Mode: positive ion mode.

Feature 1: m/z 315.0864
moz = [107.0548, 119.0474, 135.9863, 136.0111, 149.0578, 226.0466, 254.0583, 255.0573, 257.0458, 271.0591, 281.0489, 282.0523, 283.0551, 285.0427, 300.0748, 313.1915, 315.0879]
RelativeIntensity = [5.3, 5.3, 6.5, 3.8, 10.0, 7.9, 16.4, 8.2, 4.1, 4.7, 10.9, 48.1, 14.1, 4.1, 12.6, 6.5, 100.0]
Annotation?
Composition C17H15O6+; not identified further. Observed at 4.7 min.
Assigned peaks: 315.0879 precursor | 271.0591 C15H11O5+ (C2H4O lost) | 257.0458 C14H9O5+ (C3H6O lost) | 119.0474 C8H7O+

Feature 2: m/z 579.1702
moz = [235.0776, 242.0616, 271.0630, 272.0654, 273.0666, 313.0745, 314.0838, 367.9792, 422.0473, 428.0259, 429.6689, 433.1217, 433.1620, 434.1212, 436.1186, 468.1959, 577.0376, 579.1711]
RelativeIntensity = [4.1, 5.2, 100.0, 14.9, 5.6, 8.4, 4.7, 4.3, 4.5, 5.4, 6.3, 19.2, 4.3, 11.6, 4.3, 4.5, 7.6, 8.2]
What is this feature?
C27H31O14+; most likely C27H30O14 as [M+H]+. No structure assigned. Likely class: Flavonoids. Observed at 2.5 min.
Assigned peaks: 579.1711 precursor | 433.1620 C26H25O6+ | 313.0745 C10H17O11+ | 271.0630 C8H15O10+
Ranked candidates for C27H30O14 [M+H]+: Rhoifolin, CC1OC(OC2C(Oc3cc(O)c4c(=O)cc(-c5ccc(O)cc5)oc4c3)OC(CO)C(O)C2O)C(O)C(O)C1O: 22% | other: 78%

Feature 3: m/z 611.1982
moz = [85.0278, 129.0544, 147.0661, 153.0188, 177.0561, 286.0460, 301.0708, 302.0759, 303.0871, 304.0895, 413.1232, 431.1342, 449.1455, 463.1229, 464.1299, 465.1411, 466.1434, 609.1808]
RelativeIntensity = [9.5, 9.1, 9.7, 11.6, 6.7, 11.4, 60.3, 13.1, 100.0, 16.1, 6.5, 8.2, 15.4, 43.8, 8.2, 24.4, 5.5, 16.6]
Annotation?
Level 3: C28H34O15 | [M+H]+ | Hesperidin or isomer | COc1ccc(C2CC(=O)c3c(O)cc(OC4OC(COC5OC(C)C(O)C(O)C5O)C(O)C(O)C4O)cc3O2)cc1O Alternative with the same formula: Neohesperidin (COc1ccc(C2CC(=O)c3c(O)cc(OC4OC(CO)C(O)C(O)C4OC4OC(C)C(O)C(O)C4O)cc3O2)cc1O). Belongs to Phenylpropanoids and polyketides / Flavonoids. Observed at 2.7 min.
Assigned peaks: 465.1411 C22H25O11+ | 449.1455 C22H25O10+ | 431.1342 C22H23O9+ | 413.1232 C22H21O8+ | 303.0871 C16H15O6+ | 153.0188 C7H5O4+ | 147.0661 C6H11O4+ | 129.0544 C6H9O3+ | 85.0278 C4H5O2+

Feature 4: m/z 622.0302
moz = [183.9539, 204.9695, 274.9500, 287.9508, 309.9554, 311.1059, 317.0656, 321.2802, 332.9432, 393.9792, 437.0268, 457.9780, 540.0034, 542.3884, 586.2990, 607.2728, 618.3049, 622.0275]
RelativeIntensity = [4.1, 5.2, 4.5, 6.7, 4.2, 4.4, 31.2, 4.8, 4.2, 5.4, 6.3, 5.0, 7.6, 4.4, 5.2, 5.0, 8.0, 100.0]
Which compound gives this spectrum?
Unassigned. Observed at 3.1 min.

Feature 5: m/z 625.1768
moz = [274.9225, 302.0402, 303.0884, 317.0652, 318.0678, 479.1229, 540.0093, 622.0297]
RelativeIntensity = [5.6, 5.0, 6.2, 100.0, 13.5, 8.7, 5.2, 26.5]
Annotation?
Composition C28H33O16+; not identified further. Likely class: Flavonoids. Observed at 2.7 min.
Assigned peaks: 317.0652 C16H13O7+

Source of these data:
Organism or sample type: Citrus sinensis
Mass spectrometer: maXis 4G
Material: leaf
Extract: ethanol
Strain: Valencia orange
Dataset: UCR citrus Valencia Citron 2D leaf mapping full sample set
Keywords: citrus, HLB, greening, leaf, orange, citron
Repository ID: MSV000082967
